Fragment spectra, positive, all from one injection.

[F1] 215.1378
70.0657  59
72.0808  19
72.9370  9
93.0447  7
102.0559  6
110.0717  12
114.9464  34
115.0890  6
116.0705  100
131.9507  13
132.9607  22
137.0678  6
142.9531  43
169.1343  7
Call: Ion C10H19N2O3+, likely [M+H]+ of C10H18N2O3; structure open. Likely class: Carboxylic acids and derivatives. Confidence 0.91. RT = 0.6 min.
Peak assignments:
116.0705 = C5H10NO2+ loss of C5H9NO
93.0447 = C5H5N2+
72.0808 = C4H10N+
70.0657 = C4H8N+

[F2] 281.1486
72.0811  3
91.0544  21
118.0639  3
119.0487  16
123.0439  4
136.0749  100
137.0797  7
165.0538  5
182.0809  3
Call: Formula C14H20N2O4, ion [M+H]+. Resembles Tyrosyl-Valine (CC(C)C(NC(=O)C(N)Cc1ccc(O)cc1)C(=O)O) but not peak for peak; possibly an isomer. (Organic acids and derivatives / Carboxylic acids and derivatives). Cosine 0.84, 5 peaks. RT = 0.6 min.
Peak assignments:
182.0809 = C9H12NO3+ loss of C5H9NO
165.0538 = C9H9O3+
136.0749 = C8H10NO+
119.0487 = C8H7O+
91.0544 = C7H7+
72.0811 = C4H10N+

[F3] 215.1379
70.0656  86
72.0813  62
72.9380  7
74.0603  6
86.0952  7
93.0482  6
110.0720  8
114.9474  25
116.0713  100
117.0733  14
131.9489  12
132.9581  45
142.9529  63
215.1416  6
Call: Ion C10H19N2O3+, likely [M+H]+ of C10H18N2O3; structure open. Likely class: Carboxylic acids and derivatives. Confidence 0.95. RT = 0.6 min.
Ranked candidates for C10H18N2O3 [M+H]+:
Valylproline, CC(C)C(N)C(=O)N1CCCC1C(=O)O: 0.24
something else: 0.76
Peak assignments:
116.0713 = C5H10NO2+ loss of C5H9NO
86.0952 = C5H12N+
74.0603 = C3H8NO+
72.0813 = C4H10N+
70.0656 = C4H8N+

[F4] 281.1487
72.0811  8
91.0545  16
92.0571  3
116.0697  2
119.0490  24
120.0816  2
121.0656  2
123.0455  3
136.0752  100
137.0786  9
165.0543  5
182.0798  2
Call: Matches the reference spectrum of Tyrosyl-Valine. Formula C14H20N2O4, ion [M+H]+, structure CC(C)C(NC(=O)C(N)Cc1ccc(O)cc1)C(=O)O. Belongs to Carboxylic acids and derivatives. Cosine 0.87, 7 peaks. RT = 0.7 min.
Peak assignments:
182.0798 = C9H12NO3+ loss of C5H9NO
165.0543 = C9H9O3+
136.0752 = C8H10NO+ tyrosine immonium
119.0490 = C8H7O+
116.0697 = C5H10NO2+ (piece *NC(C(=O)O)C(C)C)
91.0545 = C7H7+ benzyl/tropylium
72.0811 = C4H10N+ valine immonium

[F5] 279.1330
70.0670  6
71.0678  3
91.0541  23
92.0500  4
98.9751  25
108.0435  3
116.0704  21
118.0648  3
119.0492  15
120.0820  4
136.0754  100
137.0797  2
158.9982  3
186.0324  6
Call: C14H18N2O4, [M+H]+: tyrosyl-proline or an isomer (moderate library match). NC(Cc1ccc(O)cc1)C(=O)N1CCCC1C(=O)O. Belongs to Organic acids and derivatives / Carboxylic acids and derivatives. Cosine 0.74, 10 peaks. RT = 0.8 min.
Peak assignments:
136.0754 = C8H10NO+
119.0492 = C8H7O+
118.0648 = C8H8N+
116.0704 = C5H10NO2+
91.0541 = C7H7+

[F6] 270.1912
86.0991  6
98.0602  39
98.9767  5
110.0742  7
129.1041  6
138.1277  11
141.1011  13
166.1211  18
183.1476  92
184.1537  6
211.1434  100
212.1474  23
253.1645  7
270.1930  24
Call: Ion C12H24N5O2+, likely [M+H]+ of C12H23N5O2; structure open. Likely class: Carboxylic acids and derivatives. Confidence 0.95. RT = 1.0 min.
Ranked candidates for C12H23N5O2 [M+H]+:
cyclo(L-Leu-Arg), CC(C)CC1NC(=O)C(CCCNC(=N)N)NC1=O: 0.44
CCC(C)C1NC(=O)C(CCCNC(=N)N)NC1=O (in silico): 0.07
something else: 0.49
Peak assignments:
270.1930 = C12H24N5O2+ (precursor)
253.1645 = C12H21N4O2+ loss of NH3
211.1434 = C11H19N2O2+ loss of CH5N3
183.1476 = C10H19N2O+ loss of C2H5N3O
141.1011 = C7H13N2O+
138.1277 = C9H16N+
98.0602 = C5H8NO+

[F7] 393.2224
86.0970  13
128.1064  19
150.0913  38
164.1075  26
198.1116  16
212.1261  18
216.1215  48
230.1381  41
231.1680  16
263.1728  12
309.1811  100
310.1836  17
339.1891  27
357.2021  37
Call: Ion C17H33N2O8+, likely [M+H]+ of C17H32N2O8; structure open. Likely class: Carboxylic acids and derivatives. Confidence 0.94. RT = 1.0 min.
Peak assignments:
357.2021 = C17H29N2O6+ loss of 2 H2O
339.1891 = C17H27N2O5+ loss of 3 H2O
309.1811 = C16H25N2O4+ loss of CH8O4
263.1728 = C15H23N2O2+
231.1680 = C11H23N2O3+
230.1381 = C11H20NO4+
216.1215 = C10H18NO4+
212.1261 = C11H18NO3+
198.1116 = C10H16NO3+
164.1075 = C10H14NO+
150.0913 = C9H12NO+
128.1064 = C7H14NO+
86.0970 = C5H12N+

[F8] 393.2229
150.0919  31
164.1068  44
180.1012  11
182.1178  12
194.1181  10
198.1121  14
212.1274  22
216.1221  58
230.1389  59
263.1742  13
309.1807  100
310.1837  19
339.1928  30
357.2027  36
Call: Ion C17H33N2O8+, likely [M+H]+ of C17H32N2O8; structure open. Likely class: Carboxylic acids and derivatives. Confidence 0.95. RT = 1.0 min.
Peak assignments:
357.2027 = C17H29N2O6+ loss of 2 H2O
339.1928 = C17H27N2O5+ loss of 3 H2O
309.1807 = C16H25N2O4+ loss of CH8O4
263.1742 = C15H23N2O2+
230.1389 = C11H20NO4+
216.1221 = C10H18NO4+
212.1274 = C11H18NO3+
198.1121 = C10H16NO3+
194.1181 = C11H16NO2+
182.1178 = C10H16NO2+
180.1012 = C10H14NO2+
164.1068 = C10H14NO+
150.0919 = C9H12NO+

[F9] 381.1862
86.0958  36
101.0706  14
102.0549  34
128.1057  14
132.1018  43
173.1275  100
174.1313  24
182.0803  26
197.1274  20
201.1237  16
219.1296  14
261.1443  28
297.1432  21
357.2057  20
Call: Ion C15H29N2O9+, likely [M+H]+ of C15H28N2O9; structure open. Confidence 0.94. RT = 1.1 min.
Peak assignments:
297.1432 = C14H21N2O5+ loss of CH8O4
261.1443 = C11H21N2O5+
201.1237 = C9H17N2O3+
197.1274 = C10H17N2O2+
182.0803 = C9H12NO3+
173.1275 = C8H17N2O2+
132.1018 = C6H14NO2+
128.1057 = C7H14NO+
102.0549 = C4H8NO2+
101.0706 = C4H9N2O+
86.0958 = C5H12N+

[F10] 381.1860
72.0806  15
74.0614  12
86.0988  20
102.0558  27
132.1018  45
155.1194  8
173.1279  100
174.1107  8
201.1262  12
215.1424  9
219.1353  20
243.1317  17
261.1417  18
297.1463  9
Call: Ion C15H29N2O9+, likely [M+H]+ of C15H28N2O9; structure open. Confidence 0.95. RT = 1.2 min.
Peak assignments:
261.1417 = C11H21N2O5+
243.1317 = C11H19N2O4+
201.1262 = C14H17O+
174.1107 = C8H16NO3+
173.1279 = C8H17N2O2+
132.1018 = C6H14NO2+
72.0806 = C4H10N+

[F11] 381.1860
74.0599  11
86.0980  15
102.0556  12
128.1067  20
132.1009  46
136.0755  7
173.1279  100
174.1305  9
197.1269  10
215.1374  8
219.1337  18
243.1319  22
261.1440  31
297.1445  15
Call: Ion C15H29N2O9+, likely [M+H]+ of C15H28N2O9; structure open. Likely class: Carboxylic acids and derivatives. Confidence 0.96. RT = 1.2 min.
Peak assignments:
297.1445 = C14H21N2O5+ loss of CH8O4
261.1440 = C11H21N2O5+
243.1319 = C11H19N2O4+
219.1337 = C9H19N2O4+
215.1374 = C10H19N2O3+
197.1269 = C10H17N2O2+
173.1279 = C8H17N2O2+
136.0755 = C8H10NO+
132.1009 = C6H14NO2+
128.1067 = C7H14NO+
102.0556 = C4H8NO2+
74.0599 = C3H8NO+

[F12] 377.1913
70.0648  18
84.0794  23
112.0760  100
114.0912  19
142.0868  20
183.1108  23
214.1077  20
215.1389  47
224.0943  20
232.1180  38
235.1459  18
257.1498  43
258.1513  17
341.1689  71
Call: Ion C16H29N2O8+, likely [M+H]+ of C16H28N2O8; structure open. Likely class: Carboxylic acids and derivatives. Confidence 0.93. RT = 1.2 min.
Ranked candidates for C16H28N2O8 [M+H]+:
CC(C)C(NC(=O)C1CCCN1CC1(O)OC(CO)C(O)C1O)C(=O)O (in silico): 0.12
CC(C)C(NC(=O)C1CCCN1CC(=O)C(O)C(O)C(O)CO)C(=O)O (in silico): 0.07
something else: 0.81
Peak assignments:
341.1689 = C16H25N2O6+ loss of 2 H2O
257.1498 = C12H21N2O4+
232.1180 = C10H18NO5+
215.1389 = C10H19N2O3+
214.1077 = C10H16NO4+
142.0868 = C7H12NO2+
114.0912 = C6H12NO+
112.0760 = C6H10NO+
84.0794 = C5H10N+
70.0648 = C4H8N+

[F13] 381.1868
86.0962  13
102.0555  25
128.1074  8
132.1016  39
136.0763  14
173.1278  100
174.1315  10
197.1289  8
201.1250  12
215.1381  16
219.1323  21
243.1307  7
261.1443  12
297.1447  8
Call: Ion C15H29N2O9+, likely [M+H]+ of C15H28N2O9; structure open. Likely class: Carboxylic acids and derivatives. Confidence 0.96. RT = 1.2 min.
Peak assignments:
297.1447 = C14H21N2O5+ loss of CH8O4
261.1443 = C11H21N2O5+
219.1323 = C9H19N2O4+
215.1381 = C10H19N2O3+
197.1289 = C10H17N2O2+
173.1278 = C8H17N2O2+
136.0763 = C8H10NO+
132.1016 = C6H14NO2+
128.1074 = C7H14NO+
102.0555 = C4H8NO2+
86.0962 = C5H12N+

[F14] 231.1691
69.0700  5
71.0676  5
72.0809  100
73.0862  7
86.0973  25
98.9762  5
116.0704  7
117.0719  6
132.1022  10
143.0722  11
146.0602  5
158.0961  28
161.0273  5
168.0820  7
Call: Ion C11H23N2O3+, likely [M+H]+ of C11H22N2O3; structure open. Confidence 0.94. RT = 1.3 min.
Ranked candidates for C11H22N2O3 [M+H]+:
Valylleucine, CC(C)CC(NC(=O)C(N)C(C)C)C(=O)O: 0.10
ValylIsoleucine, CCC(C)C(NC(=O)C(N)C(C)C)C(=O)O: 0.03
something else: 0.87
Peak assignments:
132.1022 = C6H14NO2+ loss of C5H9NO
116.0704 = C5H10NO2+
86.0973 = C5H12N+
72.0809 = C4H10N+
69.0700 = C5H9+

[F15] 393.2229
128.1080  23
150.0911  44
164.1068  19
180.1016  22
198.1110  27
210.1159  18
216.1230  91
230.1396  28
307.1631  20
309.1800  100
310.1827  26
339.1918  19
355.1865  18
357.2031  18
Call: Ion C17H33N2O8+, likely [M+H]+ of C17H32N2O8; structure open. Likely class: Carboxylic acids and derivatives. Confidence 0.94. RT = 1.3 min.
Peak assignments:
357.2031 = C17H29N2O6+ loss of 2 H2O
339.1918 = C17H27N2O5+ loss of 3 H2O
309.1800 = C16H25N2O4+ loss of CH8O4
307.1631 = C16H23N2O4+ loss of CH10O4
230.1396 = C11H20NO4+
216.1230 = C10H18NO4+
210.1159 = C14H14N2+•
198.1110 = C10H16NO3+
180.1016 = C10H14NO2+
164.1068 = C10H14NO+
150.0911 = C9H12NO+

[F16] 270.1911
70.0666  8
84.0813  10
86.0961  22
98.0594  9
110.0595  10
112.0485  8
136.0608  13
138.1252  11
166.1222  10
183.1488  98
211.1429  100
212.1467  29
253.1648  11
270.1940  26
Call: Ion C12H24N5O2+, likely [M+H]+ of C12H23N5O2; structure open. Confidence 0.94. RT = 1.3 min.
Ranked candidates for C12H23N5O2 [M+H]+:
cyclo(L-Leu-Arg), CC(C)CC1NC(=O)C(CCCNC(=N)N)NC1=O: 0.28
CCC(C)C1NC(=O)C(CCCNC(=N)N)NC1=O (in silico): 0.08
something else: 0.64
Peak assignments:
270.1940 = C12H24N5O2+ (precursor)
253.1648 = C12H21N4O2+ loss of NH3
211.1429 = C11H19N2O2+ loss of CH5N3
183.1488 = C10H19N2O+ loss of C2H5N3O
166.1222 = C10H16NO+
136.0608 = C5H6N5+
110.0595 = C6H8NO+
98.0594 = C5H8NO+
86.0961 = C5H12N+
84.0813 = C5H10N+

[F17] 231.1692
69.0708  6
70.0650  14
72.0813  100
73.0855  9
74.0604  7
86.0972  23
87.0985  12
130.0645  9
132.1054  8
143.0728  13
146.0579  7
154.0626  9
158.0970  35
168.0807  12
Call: Ion C11H23N2O3+, likely [M+H]+ of C11H22N2O3; structure open. Likely class: Carboxylic acids and derivatives. Confidence 0.92. RT = 1.3 min.
Peak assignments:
86.0972 = C5H12N+
74.0604 = C3H8NO+
72.0813 = C4H10N+
70.0650 = C4H8N+
69.0708 = C5H9+

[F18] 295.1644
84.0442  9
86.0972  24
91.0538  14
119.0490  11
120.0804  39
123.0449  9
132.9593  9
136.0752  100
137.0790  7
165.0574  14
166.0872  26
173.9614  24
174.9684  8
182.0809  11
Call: Ion C15H23N2O4+, likely [M+H]+ of C15H22N2O4; structure open. Likely class: Carboxylic acids and derivatives. Confidence 0.98. RT = 1.3 min.
Ranked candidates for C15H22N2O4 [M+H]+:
H-Leu-Tyr-OH, CC(C)CC(N)C(=O)NC(Cc1ccc(O)cc1)C(=O)O: 0.05
H-Tyr-Leu-OH, CC(C)CC(NC(=O)C(N)Cc1ccc(O)cc1)C(=O)O: 0.04
CC(C)C(CN)C(=O)NC(Cc1ccc(O)cc1)C(=O)O: 0.03
something else: 0.88
Peak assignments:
182.0809 = C9H12NO3+
165.0574 = C12H7N+•
136.0752 = C8H10NO+
120.0804 = C8H10N+
119.0490 = C8H7O+
91.0538 = C7H7+
86.0972 = C5H12N+
84.0442 = C4H6NO+

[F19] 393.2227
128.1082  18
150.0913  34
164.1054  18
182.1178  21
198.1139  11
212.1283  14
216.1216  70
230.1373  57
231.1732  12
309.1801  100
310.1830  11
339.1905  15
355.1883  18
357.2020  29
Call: Ion C17H33N2O8+, likely [M+H]+ of C17H32N2O8; structure open. Likely class: Carboxylic acids and derivatives. Confidence 0.94. RT = 1.3 min.
Peak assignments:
357.2020 = C17H29N2O6+ loss of 2 H2O
339.1905 = C17H27N2O5+ loss of 3 H2O
309.1801 = C16H25N2O4+ loss of CH8O4
231.1732 = C16H23O+
230.1373 = C11H20NO4+
216.1216 = C10H18NO4+
212.1283 = C11H18NO3+
198.1139 = C13H14N2+•
182.1178 = C10H16NO2+
164.1054 = C10H14NO+
150.0913 = C9H12NO+

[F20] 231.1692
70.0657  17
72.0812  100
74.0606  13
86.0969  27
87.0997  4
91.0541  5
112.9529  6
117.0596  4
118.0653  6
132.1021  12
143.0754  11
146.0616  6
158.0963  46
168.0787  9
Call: Ion C11H23N2O3+, likely [M+H]+ of C11H22N2O3; structure open. Likely class: Carboxylic acids and derivatives. Confidence 0.93. RT = 1.3 min.
Ranked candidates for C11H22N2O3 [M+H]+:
Valylleucine, CC(C)CC(NC(=O)C(N)C(C)C)C(=O)O: 0.24
ValylIsoleucine, CCC(C)C(NC(=O)C(N)C(C)C)C(=O)O: 0.06
something else: 0.70
Peak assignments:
132.1021 = C6H14NO2+ loss of C5H9NO
118.0653 = C8H8N+
91.0541 = C7H7+
86.0969 = C5H12N+
74.0606 = C3H8NO+
72.0812 = C4H10N+
70.0657 = C4H8N+

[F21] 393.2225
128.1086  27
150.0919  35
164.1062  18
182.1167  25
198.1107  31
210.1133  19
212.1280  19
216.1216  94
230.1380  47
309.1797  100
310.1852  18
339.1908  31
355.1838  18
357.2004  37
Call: Ion C17H33N2O8+, likely [M+H]+ of C17H32N2O8; structure open. Likely class: Carboxylic acids and derivatives. Confidence 0.95. RT = 1.3 min.
Peak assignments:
357.2004 = C17H29N2O6+ loss of 2 H2O
339.1908 = C17H27N2O5+ loss of 3 H2O
309.1797 = C16H25N2O4+ loss of CH8O4
230.1380 = C11H20NO4+
216.1216 = C10H18NO4+
212.1280 = C11H18NO3+
210.1133 = C11H16NO3+
198.1107 = C10H16NO3+
182.1167 = C10H16NO2+
164.1062 = C10H14NO+
150.0919 = C9H12NO+

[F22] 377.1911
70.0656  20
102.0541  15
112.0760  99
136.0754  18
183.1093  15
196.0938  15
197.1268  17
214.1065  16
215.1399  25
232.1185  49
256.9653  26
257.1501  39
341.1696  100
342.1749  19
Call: Ion C16H29N2O8+, likely [M+H]+ of C16H28N2O8; structure open. Likely class: Carboxylic acids and derivatives. Confidence 0.90. RT = 1.4 min.
Ranked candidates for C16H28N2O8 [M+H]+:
CC(C)C(NC(=O)C1CCCN1CC1(O)OC(CO)C(O)C1O)C(=O)O (in silico): 0.12
CC(C)C(NC(=O)C1CCCN1CC(=O)C(O)C(O)C(O)CO)C(=O)O (in silico): 0.07
something else: 0.81
Peak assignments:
341.1696 = C16H25N2O6+ loss of 2 H2O
257.1501 = C12H21N2O4+
232.1185 = C10H18NO5+
214.1065 = C10H16NO4+
197.1268 = C10H17N2O2+
136.0754 = C8H10NO+
112.0760 = C6H10NO+
102.0541 = C4H8NO2+
70.0656 = C4H8N+

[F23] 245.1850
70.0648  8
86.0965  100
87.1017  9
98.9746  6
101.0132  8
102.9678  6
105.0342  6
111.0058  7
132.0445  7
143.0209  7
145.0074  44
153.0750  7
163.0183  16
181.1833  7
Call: Ion C12H25N2O3+, likely [M+H]+ of C12H24N2O3; structure open. Confidence 0.90. RT = 1.5 min.
Ranked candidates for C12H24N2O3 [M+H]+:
Leucylleucine, CC(C)CC(N)C(=O)NC(CC(C)C)C(=O)O: 0.11
H-Leu-Ile-OH, CCC(C)C(NC(=O)C(N)CC(C)C)C(=O)O: 0.04
something else: 0.85
Peak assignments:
105.0342 = C7H5O+
86.0965 = C5H12N+
70.0648 = C4H8N+

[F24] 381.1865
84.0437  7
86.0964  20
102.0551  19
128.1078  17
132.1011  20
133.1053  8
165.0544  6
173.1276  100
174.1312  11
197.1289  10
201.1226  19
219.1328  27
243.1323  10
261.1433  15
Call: Ion C15H29N2O9+, likely [M+H]+ of C15H28N2O9; structure open. Likely class: Carboxylic acids and derivatives. Confidence 0.96. RT = 1.5 min.
Peak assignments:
261.1433 = C11H21N2O5+
243.1323 = C11H19N2O4+
219.1328 = C9H19N2O4+
201.1226 = C9H17N2O3+
197.1289 = C10H17N2O2+
173.1276 = C8H17N2O2+
165.0544 = C9H9O3+
132.1011 = C6H14NO2+
102.0551 = C4H8NO2+
86.0964 = C5H12N+
84.0437 = C4H6NO+

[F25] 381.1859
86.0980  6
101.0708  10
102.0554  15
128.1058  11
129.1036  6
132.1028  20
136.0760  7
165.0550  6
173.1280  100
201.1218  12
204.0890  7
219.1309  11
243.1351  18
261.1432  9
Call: Ion C15H29N2O9+, likely [M+H]+ of C15H28N2O9; structure open. Confidence 0.94. RT = 1.5 min.
Peak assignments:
261.1432 = C11H21N2O5+
201.1218 = C9H17N2O3+
173.1280 = C8H17N2O2+
165.0550 = C9H9O3+
136.0760 = C8H10NO+
128.1058 = C7H14NO+
102.0554 = C4H8NO2+
101.0708 = C4H9N2O+

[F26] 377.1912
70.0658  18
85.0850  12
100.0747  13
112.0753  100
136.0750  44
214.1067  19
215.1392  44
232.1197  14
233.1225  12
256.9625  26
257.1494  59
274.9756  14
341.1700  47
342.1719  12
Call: Ion C16H29N2O8+, likely [M+H]+ of C16H28N2O8; structure open. Confidence 0.92. RT = 1.7 min.
Ranked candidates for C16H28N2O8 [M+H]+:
CC(C)C(NC(=O)C1CCCN1CC1(O)OC(CO)C(O)C1O)C(=O)O (in silico): 0.12
CC(C)C(NC(=O)C1CCCN1CC(=O)C(O)C(O)C(O)CO)C(=O)O (in silico): 0.07
something else: 0.81
Peak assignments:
341.1700 = C16H25N2O6+ loss of 2 H2O
257.1494 = C12H21N2O4+
232.1197 = C13H16N2O2+•
215.1392 = C10H19N2O3+
214.1067 = C10H16NO4+
136.0750 = C8H10NO+
112.0753 = C6H10NO+
100.0747 = C5H10NO+
70.0658 = C4H8N+

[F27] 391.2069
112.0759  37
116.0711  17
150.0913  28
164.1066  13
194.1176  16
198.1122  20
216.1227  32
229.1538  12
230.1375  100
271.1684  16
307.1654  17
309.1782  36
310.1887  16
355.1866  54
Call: Ion C17H31N2O8+, likely [M+H]+ of C17H30N2O8; structure open. Likely class: Carboxylic acids and derivatives. Confidence 0.90. RT = 1.7 min.
Ranked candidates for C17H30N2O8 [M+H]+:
CC(C)CC(NCC(=O)C(O)C(O)C(O)CO)C(=O)N1CCCC1C(=O)O (in silico): 0.12
CCC(C)C(NCC(=O)C(O)C(O)C(O)CO)C(=O)N1CCCC1C(=O)O (in silico): 0.04
something else: 0.84
Peak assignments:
355.1866 = C17H27N2O6+ loss of 2 H2O
310.1887 = C16H26N2O4+•
309.1782 = C16H25N2O4+ loss of CH6O4
307.1654 = C16H23N2O4+ loss of CH8O4
230.1375 = C11H20NO4+
229.1538 = C11H21N2O3+
216.1227 = C10H18NO4+
198.1122 = C10H16NO3+
194.1176 = C11H16NO2+
164.1066 = C10H14NO+
150.0913 = C9H12NO+
116.0711 = C5H10NO2+
112.0759 = C6H10NO+

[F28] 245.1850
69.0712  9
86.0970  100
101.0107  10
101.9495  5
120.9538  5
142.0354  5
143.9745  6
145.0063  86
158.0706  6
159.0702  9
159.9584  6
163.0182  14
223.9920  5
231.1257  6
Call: Ion C12H25N2O3+, likely [M+H]+ of C12H24N2O3; structure open. Likely class: Carboxylic acids and derivatives. Confidence 0.92. RT = 1.7 min.
Ranked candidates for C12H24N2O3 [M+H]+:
Leucylleucine, CC(C)CC(N)C(=O)NC(CC(C)C)C(=O)O: 0.11
H-Leu-Ile-OH, CCC(C)C(NC(=O)C(N)CC(C)C)C(=O)O: 0.07
something else: 0.82
Peak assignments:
86.0970 = C5H12N+

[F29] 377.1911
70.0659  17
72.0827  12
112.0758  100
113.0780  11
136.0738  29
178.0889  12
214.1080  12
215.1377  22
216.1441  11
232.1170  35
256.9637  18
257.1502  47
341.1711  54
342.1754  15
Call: Ion C16H29N2O8+, likely [M+H]+ of C16H28N2O8; structure open. Likely class: Carboxylic acids and derivatives. Confidence 0.95. RT = 1.7 min.
Ranked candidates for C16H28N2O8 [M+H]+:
CC(C)C(NC(=O)C1CCCN1CC1(O)OC(CO)C(O)C1O)C(=O)O (in silico): 0.12
CC(C)C(NC(=O)C1CCCN1CC(=O)C(O)C(O)C(O)CO)C(=O)O (in silico): 0.07
something else: 0.81
Peak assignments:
341.1711 = C16H25N2O6+ loss of 2 H2O
257.1502 = C12H21N2O4+
232.1170 = C10H18NO5+
215.1377 = C10H19N2O3+
214.1080 = C10H16NO4+
112.0758 = C6H10NO+
70.0659 = C4H8N+

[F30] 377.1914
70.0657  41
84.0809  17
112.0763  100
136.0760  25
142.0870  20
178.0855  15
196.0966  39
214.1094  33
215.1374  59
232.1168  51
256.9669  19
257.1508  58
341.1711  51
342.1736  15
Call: Ion C16H29N2O8+, likely [M+H]+ of C16H28N2O8; structure open. Likely class: Carboxylic acids and derivatives. Confidence 0.95. RT = 1.8 min.
Ranked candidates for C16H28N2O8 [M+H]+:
CC(C)C(NC(=O)C1CCCN1CC1(O)OC(CO)C(O)C1O)C(=O)O (in silico): 0.12
CC(C)C(NC(=O)C1CCCN1CC(=O)C(O)C(O)C(O)CO)C(=O)O (in silico): 0.07
something else: 0.81
Peak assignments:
341.1711 = C16H25N2O6+ loss of 2 H2O
232.1168 = C10H18NO5+
215.1374 = C10H19N2O3+
214.1094 = C13H14N2O+•
196.0966 = C10H14NO3+
178.0855 = C10H12NO2+
142.0870 = C7H12NO2+
136.0760 = C8H10NO+
112.0763 = C6H10NO+
84.0809 = C5H10N+
70.0657 = C4H8N+

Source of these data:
Instrument: impact
Study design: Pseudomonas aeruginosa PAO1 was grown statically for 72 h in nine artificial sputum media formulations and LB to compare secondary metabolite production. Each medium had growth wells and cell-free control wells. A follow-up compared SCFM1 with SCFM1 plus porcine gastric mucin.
Time: 72 h
Medium: Cordwell artificial sputum medium
Setting: static 24-well plate, 37 C
Run type: medium control
Project: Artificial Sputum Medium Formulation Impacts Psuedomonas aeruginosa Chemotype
Tags: artificial sputum medium, ASM, Biofilm
Accession: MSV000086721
